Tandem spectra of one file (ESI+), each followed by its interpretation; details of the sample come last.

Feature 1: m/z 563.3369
85.029 (999, C4H5O2+), 126.022 (917, C2H8NO3S+), 563.337 (564, C27H51N2O8S+ precursor), 438.321 (420, C25H44NO5+), 60.081 (409, C3H10N+), 121.102 (328, C9H13+), 144.102 (311, C7H14NO2+), 135.117 (238, C10H15+), 277.217 (226, C18H29O2+), 81.070 (168, C6H9+), 413.306 (153), 439.325 (142), 95.086 (136, C7H11+), 93.070 (131, C7H9+), 67.055 (111, C5H7+), 107.086 (107, C8H11+), 431.316 (102), 437.338 (91, C25H45N2O4+)
Best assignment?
Likely formula C27H50N2O8S ([M+H]+, ion C27H51N2O8S+). (p = 0.95). Retention 236 s.
Chance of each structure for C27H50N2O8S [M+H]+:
  C[N+](C)(C)CC(CC(=O)[O-])OC(=O)CCCCCCCC=CCCCCCCCC(=O)NCCS(=O)(=O)O (in silico) 19%
  none of these 81%

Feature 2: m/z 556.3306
502.299 (999, C29H44NO4S+), 267.211 (904, C20H27+), 377.284 (663, C27H37O+), 159.117 (541, C12H15+), 126.022 (445, C2H8NO3S+), 145.102 (438, C11H13+), 95.086 (395, C7H11+), 349.289 (381, C26H37+), 503.303 (372), 253.195 (328, C19H25+), 157.101 (297, C12H13+), 279.211 (284, C21H27+), 109.101 (274, C8H13+), 107.086 (272, C8H11+), 199.149 (243, C15H19+), 213.164 (242, C16H21+), 173.133 (240, C13H17+), 161.133 (228, C12H17+)
What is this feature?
Likely formula C29H49NO7S ([M+H]+, ion C29H50NO7S+). (p = 0.86). Retention 238 s.

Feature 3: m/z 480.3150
75.027 (999, C3H7S+), 92.053 (283, C3H10NS+), 126.022 (202), 480.315 (91, C27H46NO4S+ precursor), 335.237 (90, C24H31O+), 95.086 (70, C7H11+), 337.253 (68, C24H33O+), 209.133 (66, C16H17+), 353.248 (65, C24H33O2+), 159.117 (64, C12H15+), 161.133 (62, C12H17+), 107.086 (59, C8H11+), 147.117 (57, C11H15+), 446.310 (57), 121.102 (54, C9H13+), 81.070 (52, C6H9+), 199.149 (52, C15H19+), 464.283 (51)
Identity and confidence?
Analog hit: a known compound | CSCCNC1CCC2(C)C(C1)CC(O)C1C2CC(O)C2(C)C(C(C)CCC(=O)O)CCC12 | [M+H]+ | delta -2.0157 | -H2. That gives C27H45NO4S ([M+H]+). Treat the relationship as a lead only. Retention 247 s.

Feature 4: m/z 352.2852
299.237 (999, C21H31O+), 317.248 (931, C21H33O2+), 281.227 (371, C21H29+), 157.101 (315, C12H13+), 151.112 (272, C10H15O+), 335.238 (271), 159.117 (265, C12H15+), 300.241 (264), 318.251 (233), 81.070 (227, C6H9+), 211.149 (214), 107.086 (196, C8H11+), 147.117 (193, C11H15+), 133.102 (175, C10H13+), 95.086 (173, C7H11+), 145.102 (170, C11H13+), 352.285 (169, C21H38NO3+ precursor), 173.133 (165, C13H17+)
What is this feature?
Likely formula C21H34O3 ([M+NH4]+, ion C21H38NO3+). Likely class: Steroids and steroid derivatives. (p = 0.74). Retention 248 s.
Chance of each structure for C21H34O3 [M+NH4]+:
  CC(=O)C1CCC2C3CC(O)C4CC(O)CCC4(C)C3CCC12C 34%
  5alpha-pregnan-3alpha,11beta-diol-20-one, CC(=O)C1CCC2C3CCC4CC(O)CCC4(C)C3C(O)CC12C 24%
  CC(=O)C1(O)CCC2C3CCC4CC(O)CCC4(C)C3CCC21C 7%
  3alpha,12alpha-Dihydroxy-5beta-pregnan-20-one, CC(=O)C1CCC2C3CCC4CC(O)CCC4(C)C3CC(O)C12C 6%
  CCC1C(=O)CC2C3CCC4CC(O)C(O)CC4(C)C3CCC12C 3%
  none of these 26%

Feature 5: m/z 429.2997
389.269 (999, C24H37O4+), 353.248 (735, C24H33O2+), 159.117 (609, C12H15+), 95.086 (556, C7H11+), 145.102 (452, C11H13+), 147.117 (444, C11H15+), 107.086 (433, C8H11+), 135.117 (423, C10H15+), 81.070 (394, C6H9+), 335.238 (387, C24H31O+), 109.102 (365, C8H13+), 371.259 (361, C24H35O3+), 413.306 (345), 161.133 (327, C12H17+), 121.102 (313, C9H13+), 119.086 (293, C9H11+), 105.070 (284, C8H9+), 133.102 (280, C10H13+)
Identity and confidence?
Formula C27H40O4 ([M+H]+), rings plus double bonds: 8. No structure assigned. Retention 251 s.

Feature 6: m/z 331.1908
269.190 (999, C19H25O+), 315.196 (627), 251.180 (466, C19H23+), 285.185 (380, C19H25O2+), 267.175 (345, C19H23O+), 203.108 (286, C13H15O2+), 60.045 (285), 331.191 (269, C20H27O4+ precursor), 147.117 (214, C11H15+), 193.123 (214, C12H17O2+), 157.101 (211, C12H13+), 239.180 (211, C18H23+), 109.102 (204, C8H13+), 297.185 (180), 313.180 (154, C20H25O3+), 195.118 (145, C15H15+), 107.086 (140, C8H11+), 95.086 (133, C7H11+)
Annotation?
Composition C20H27O4+; not identified further. (p = 1.00). Retention 239 s.

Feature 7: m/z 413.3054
355.264 (999, C24H35O2+), 413.306 (945, C27H41O3+ precursor), 395.295 (859, C27H39O2+), 159.117 (831, C12H15+), 161.133 (651, C12H17+), 133.102 (639, C10H13+), 147.117 (568, C11H15+), 95.086 (554, C7H11+), 107.086 (526, C8H11+), 109.102 (508, C8H13+), 373.274 (434, C24H37O3+), 119.086 (428, C9H11+), 121.102 (427, C9H13+), 81.070 (411, C6H9+), 145.102 (402, C11H13+), 97.101 (400, C7H13+), 229.159 (399, C16H21O+), 173.133 (356, C13H17+)
What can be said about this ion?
Composition C27H41O3+; not identified further. (p = 1.00). Retention 247 s.

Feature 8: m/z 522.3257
132.102 (999, C6H14NO2+), 86.097 (925, C5H12N+), 126.022 (637, C2H8NO3S+), 159.117 (387, C12H15+), 504.315 (333, C29H46NO4S+), 379.300 (317, C27H39O+), 145.102 (310, C11H13+), 161.133 (250, C12H17+), 95.086 (218, C7H11+), 107.086 (202, C8H11+), 147.117 (193, C11H15+), 109.102 (184, C8H13+), 81.070 (180, C6H9+), 253.195 (174, C19H25+), 173.133 (170, C13H17+), 199.149 (165, C15H19+), 121.102 (155, C9H13+), 133.102 (151, C10H13+)
What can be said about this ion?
Best ion formula, uncertain: C29H48NO5S+. Another ion of the same compound would help confirm this. (p = 0.58). Retention 242 s.

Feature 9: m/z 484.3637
413.306 (999, C27H41O3+), 431.316 (969, C27H43O4+), 414.309 (351), 432.320 (331), 159.117 (186, C12H15+), 145.102 (155, C11H13+), 161.133 (155, C12H17+), 147.117 (146, C11H15+), 395.295 (145, C27H39O2+), 95.086 (137, C7H11+), 107.086 (119, C8H11+), 213.164 (118, C16H21+), 133.102 (109, C10H13+), 81.070 (93, C6H9+), 109.102 (92, C8H13+), 121.102 (89, C9H13+), 227.180 (77, C17H23+), 119.086 (75, C9H11+)
What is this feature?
Likely formula C27H46O6 ([M+NH4]+, ion C27H50NO6+). (p = 0.95). Retention 257 s.
Chance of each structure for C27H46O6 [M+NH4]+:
  CC(CCC(O)C(C)C(=O)O)C1CCC2C3C(O)CC4CC(O)CCC4(C)C3CC(O)C12C 13%
  CC(CCCC(C)(O)C(=O)O)C1CCC2C3C(O)CC4CC(O)CCC4(C)C3CC(O)C12C 11%
  CC(CCC(O)C(C)C(=O)O)C1C(O)CC2C3C(O)CC4CC(O)CCC4(C)C3CCC21C 3%
  none of these 73%

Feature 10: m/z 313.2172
313.217 (999, C21H29O2+ precursor), 171.117 (757, C13H15+), 119.086 (699, C9H11+), 133.102 (608, C10H13+), 157.101 (457, C12H13+), 159.117 (368, C12H15+), 145.102 (314, C11H13+), 251.180 (304, C19H23+), 185.133 (290, C14H17+), 95.086 (242, C7H11+), 173.133 (236, C13H17+), 209.133 (236, C16H17+), 269.190 (222, C19H25O+), 81.070 (208, C6H9+), 199.149 (205, C15H19+), 214.101 (165), 113.964 (141), 223.106 (137)
Annotation?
Best ion formula, uncertain: C21H29O2+. (p = 0.81). Retention 231 s.

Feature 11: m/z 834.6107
373.274 (999, C24H37O3+), 355.263 (579, C24H35O2+), 374.277 (260), 356.267 (151), 426.322 (64, C24H44NO5+), 247.169 (63, C16H23O2+), 337.253 (51, C24H33O+), 159.117 (47, C12H15+), 391.285 (43, C24H39O4+), 161.133 (42, C12H17+), 147.117 (41, C11H15+), 213.164 (40, C16H21+)
What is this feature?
Composition C48H84NO10+; not identified further. (p = 0.95). Retention 254 s.

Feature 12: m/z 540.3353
150.059 (999, C5H12NO2S+), 104.053 (391, C4H10NS+), 133.032 (250, C5H9O2S+), 126.022 (204, C2H8NO3S+), 337.253 (184), 159.117 (145, C12H15+), 161.133 (134, C12H17+), 81.070 (130, C6H9+), 107.086 (115, C8H11+), 95.086 (114, C7H11+), 56.050 (113, C3H6N+), 504.316 (113, C29H46NO4S+), 147.117 (104, C11H15+), 133.102 (102, C10H13+), 319.242 (97), 121.102 (94, C9H13+), 145.102 (88, C11H13+), 105.070 (86, C8H9+)
What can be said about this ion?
Likely formula C29H49NO6S ([M+H]+, ion C29H50NO6S+). (p = 0.96). Retention 232 s.

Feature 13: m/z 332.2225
269.190 (999, C19H25O+), 315.196 (535, C20H27O3+), 251.180 (452, C19H23+), 60.045 (275), 270.194 (229), 297.185 (169, C20H25O2+), 195.118 (153), 316.199 (110), 252.183 (98), 175.112 (70, C12H15O+), 149.096 (67, C10H13O+), 107.086 (66, C8H11+), 213.128 (65, C15H17O+), 95.086 (65, C7H11+), 287.201 (59, C19H27O2+), 109.102 (58, C8H13+), 157.101 (56, C12H13+), 203.108 (55, C13H15O2+)
What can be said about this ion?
Composition C20H30NO3+; not identified further. (p = 1.00). Retention 237 s.

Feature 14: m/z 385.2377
385.238 (999, C24H33O4+ precursor), 367.227 (248, C24H31O3+), 369.243 (144), 173.097 (104, C12H13O+), 216.115 (90, C14H16O2+•), 368.231 (76), 95.086 (76, C7H11+), 323.201 (70, C22H27O2+), 207.118 (69, C16H15+), 107.086 (67, C8H11+), 155.086 (60, C12H11+), 81.070 (54, C6H9+), 119.086 (54, C9H11+), 93.070 (53, C7H9+), 121.102 (51, C9H13+), 145.102 (51, C11H13+), 109.102 (50, C8H13+), 367.300 (50)
Which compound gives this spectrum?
Composition C24H33O4+; not identified further. (p = 0.96). Retention 250 s.

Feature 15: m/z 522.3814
132.103 (999, C6H14NO2+), 86.097 (944, C5H12N+), 126.022 (181), 337.253 (149), 159.117 (138, C12H15+), 161.133 (127, C12H17+), 147.117 (109, C11H15+), 468.348 (105, C30H46NO3+), 95.086 (101, C7H11+), 81.070 (98, C6H9+), 145.102 (92, C11H13+), 109.102 (90, C8H13+), 319.243 (85), 486.360 (85, C30H48NO4+), 107.086 (82, C8H11+), 121.102 (74, C9H13+), 199.149 (74, C15H19+), 133.102 (71, C10H13+)
Identity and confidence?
Likely formula C30H51NO6 ([M+H]+, ion C30H52NO6+). (p = 0.96). Retention 245 s.
Chance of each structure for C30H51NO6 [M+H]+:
  CC(C)CC(NC(=O)CCC(C)C1CCC2C3C(O)C(O)C4CC(O)CCC4(C)C3CCC12C)C(=O)O (in silico) 20%
  Ile/Leu-gMCA, CCC(C)C(NC(=O)CCC(C)C1CCC2C3C(O)C(O)C4CC(O)CCC4(C)C3CCC12C)C(=O)O (in silico) 3%
  none of these 77%

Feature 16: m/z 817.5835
355.264 (999, C24H35O2+), 373.274 (507, C24H37O3+), 159.117 (290, C12H15+), 356.267 (280), 337.253 (169, C24H33O+), 374.278 (142), 161.133 (135, C12H17+), 147.117 (116, C11H15+), 81.070 (85, C6H9+), 173.133 (84, C13H17+), 135.117 (81, C10H15+), 133.102 (76, C10H13+), 145.102 (72, C11H13+), 199.149 (72, C15H19+), 213.164 (70, C16H21+), 319.242 (67, C24H31+), 95.086 (67, C7H11+), 105.070 (65, C8H9+)
Which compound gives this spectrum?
Composition C48H81O10+; not identified further. (p = 1.00). Retention 246 s.
Chance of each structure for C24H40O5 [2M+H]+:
  Muricholic acid, CC(CCC(=O)O)C1CCC2C3C(O)C(O)C4CC(O)CCC4(C)C3CCC12C 30%
  none of these 70%

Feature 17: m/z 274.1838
137.133 (999, C10H17+), 161.133 (535, C12H17+), 95.086 (440, C7H11+), 81.070 (432, C6H9+), 179.144 (393, C12H19O+), 119.086 (185, C9H11+), 135.117 (173, C10H15+), 257.157 (170, C14H25O2S+), 67.055 (118, C5H7+), 133.102 (116, C10H13+), 138.136 (102), 105.070 (99, C8H9+), 121.102 (97, C9H13+), 150.092 (90, C9H12NO+), 93.070 (83, C7H9+), 69.070 (73, C5H9+), 162.136 (70), 109.102 (68, C8H13+)
Annotation?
Best ion formula, uncertain: C14H28NO2S+. (p = 0.71). Retention 234 s.

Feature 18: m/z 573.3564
126.022 (999, C2H8NO3S+), 502.299 (718, C29H44NO4S+), 522.327 (401), 159.117 (374, C12H15+), 520.311 (333, C29H46NO5S+), 504.315 (313), 253.195 (298, C19H25+), 321.258 (288, C16H37N2O2S+), 503.303 (285), 145.102 (253, C11H13+), 236.059 (217, C8H14NO5S+), 377.285 (207), 95.086 (204, C7H11+), 465.253 (201), 147.117 (183, C11H15+), 379.300 (168), 161.133 (164, C12H17+), 298.111 (162)
What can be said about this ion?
Likely formula C29H49NO7S ([M+NH4]+, ion C29H53N2O7S+). (p = 0.90). Retention 246 s.

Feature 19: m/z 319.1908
165.091 (999, C10H13O2+), 203.108 (254, C13H15O2+), 301.180 (225, C19H25O3+), 283.170 (200, C19H23O2+), 149.097 (125, C10H13O+), 166.095 (113), 177.092 (105, C11H13O2+), 189.092 (91, C12H13O2+), 319.191 (77, C19H27O4+ precursor), 125.097 (66, C8H13O+), 191.107 (56, C12H15O2+), 302.184 (54), 93.070 (53, C7H9+), 205.123 (50, C13H17O2+), 97.101 (47, C7H13+), 284.173 (47), 107.086 (45, C8H11+), 109.102 (44, C8H13+)
Annotation?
Composition C19H27O4+; not identified further. (p = 1.00). Retention 256 s.

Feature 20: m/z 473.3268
149.096 (999, C10H13O+), 187.149 (380, C14H19+), 432.281 (372), 95.086 (355, C7H11+), 109.101 (296, C8H13+), 107.086 (295, C8H11+), 173.133 (294, C13H17+), 135.117 (289, C10H15+), 145.102 (288, C11H13+), 185.133 (277, C14H17+), 119.086 (264, C9H11+), 161.133 (263, C12H17+), 159.117 (261, C12H15+), 175.149 (260, C13H19+), 81.070 (258, C6H9+), 121.102 (240, C9H13+), 199.149 (233, C15H19+), 133.102 (226, C10H13+)
Which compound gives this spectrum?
Likely formula C29H44O5 ([M+H]+, ion C29H45O5+). (p = 0.92). Retention 252 s.

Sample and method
Species: Mus musculus
Acquired on: Q-Exactive
Preparation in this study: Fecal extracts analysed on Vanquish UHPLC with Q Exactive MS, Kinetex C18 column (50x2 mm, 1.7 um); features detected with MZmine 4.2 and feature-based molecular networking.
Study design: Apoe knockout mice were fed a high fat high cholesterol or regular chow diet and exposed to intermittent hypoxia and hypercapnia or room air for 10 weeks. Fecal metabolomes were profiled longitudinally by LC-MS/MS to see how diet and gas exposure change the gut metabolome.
Material: feces
Genotype: Apoe knockout
Dataset: ApoEKO IHC mousegut
MassIVE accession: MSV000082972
